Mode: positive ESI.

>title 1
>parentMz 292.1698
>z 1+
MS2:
84.0814[396] = C5H10N+
91.0547[143] = C7H7+
141.0701[10]
178.0775[60] = C14H10+•
191.0856[78] = C15H11+ loss of C5H11NO
193.1025[14]
202.0772[8]
203.0855[65] = C16H11+ loss of C4H11NO
204.0934[34]
205.1017[12]
207.0791[8]
216.0944[11]
217.1015[24] = C17H13+ loss of C3H9NO
219.0835[30]
219.1168[189] = C17H15+ loss of C3H7NO
228.0935[26]
229.1012[380] = C18H13+ loss of C2H9NO
231.1172[21] = C18H15+ loss of C2H7NO
232.0877[30]
247.1118[153] = C18H15O+ loss of C2H7N
274.1590[97] = C20H20N+ loss of H2O
292.1695[999] = C20H22NO+ (precursor)
Assignment: Likely formula C20H21NO ([M+H]+, ion C20H22NO+). Likely class: Dibenzocycloheptenes. Confidence 0.93. Retention time: 5.1 min.
Candidates for C20H21NO [M+H]+, with the chance of each: CN(C)CCC=C1c2ccccc2C2OC2c2ccccc21 (0.24); CN(C)CCC=C1c2ccccc2CC(=O)c2ccccc21 (in silico) (0.14); other (0.62)

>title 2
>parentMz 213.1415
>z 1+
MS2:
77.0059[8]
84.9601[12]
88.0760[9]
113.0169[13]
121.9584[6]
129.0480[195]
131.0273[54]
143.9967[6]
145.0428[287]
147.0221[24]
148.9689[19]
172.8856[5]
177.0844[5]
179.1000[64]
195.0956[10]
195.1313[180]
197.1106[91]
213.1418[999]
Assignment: No confident match or formula. Retention time: 4.9 min.

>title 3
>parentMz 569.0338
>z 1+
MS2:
89.0603[18]
92.0499[87] = C6H6N+
108.0447[225] = C6H6NO+
110.0603[18]
130.0170[21]
133.0861[15]
156.0114[999]
285.0207[645]
Assignment: Composition C20H19Cl2N8O4S2+; not identified further. Likely class: Benzene and substituted derivatives. Confidence 1.00. Retention time: 4.9 min.

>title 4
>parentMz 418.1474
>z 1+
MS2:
150.0914[23]
151.1587[19]
152.1070[101] = C9H14NO+
160.1119[41] = C11H14N+
169.0474[15]
174.0895[25]
176.1082[21]
178.0862[67] = C10H12NO2+
188.1069[34]
204.1017[70] = C12H14NO2+
210.0889[24]
222.1113[62] = C10H17NNaO3+ loss of C9H8O5
226.0841[31]
232.0969[17]
236.1271[30]
244.0922[19]
250.1074[437] = C13H16NO4+ loss of C6H9NaO4
272.0894[999] = C13H15NNaO4+ loss of C6H10O4
310.6722[16]
386.1203[26]
400.1366[205] = C19H23NNaO7+ loss of H2O
418.1467[141] = C19H25NNaO8+ (precursor)
Assignment: Best formula C19H25NO8 as [M+Na]+; not identified further. Retention time: 4.9 min.

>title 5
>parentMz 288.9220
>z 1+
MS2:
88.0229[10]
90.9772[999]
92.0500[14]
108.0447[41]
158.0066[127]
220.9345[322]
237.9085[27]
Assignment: No confident match or formula. Retention time: 5.0 min.

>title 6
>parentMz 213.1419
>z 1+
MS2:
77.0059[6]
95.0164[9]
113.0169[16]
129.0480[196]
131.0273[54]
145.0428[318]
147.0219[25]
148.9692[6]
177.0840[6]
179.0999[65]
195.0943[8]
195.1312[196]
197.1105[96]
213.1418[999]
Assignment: No annotation. Retention time: 5.0 min.

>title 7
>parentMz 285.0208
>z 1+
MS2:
92.0500[208] = C6H6N+ (piece *c1ccc(N)cc1)
108.0447[341] = C6H6NO+ loss of C4H4ClN3OS
110.0603[18] = C6H8NO+ loss of C4H2ClN3OS
130.0167[46] = C4H5ClN3+ (piece *Nc1ccc(Cl)nn1)
156.0113[999] = C6H6NO2S+ (piece *S(=O)(=O)c1ccc(N)cc1)
285.0206[181] = C10H10ClN4O2S+ (precursor)
Assignment: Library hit: Sulfachloropyridazine; C10H9ClN4O2S; [M+H]+; Nc1ccc(S(=O)(=O)Nc2ccc(Cl)nn2)cc1. No standard was run, so an isomer is possible. Class: Benzene and substituted derivatives. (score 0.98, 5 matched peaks). Retention time: 4.9 min.

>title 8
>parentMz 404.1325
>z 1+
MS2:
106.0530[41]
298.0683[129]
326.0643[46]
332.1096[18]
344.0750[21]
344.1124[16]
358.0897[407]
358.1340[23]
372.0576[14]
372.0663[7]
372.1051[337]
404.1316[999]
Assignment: Unknown. Retention time: 4.9 min.

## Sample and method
Acquired on: Q Exactive
Preparation in this study: PPL solid-phase extracts of seawater, native spray infusion with iron addition, Q Exactive mass spectrometer.
This injection: method: native spray with iron addition, Q Exactive; run type: pooled QC
Data set: CCE 2017 Functional Metabolomics (Native Spray - Iron Addition)
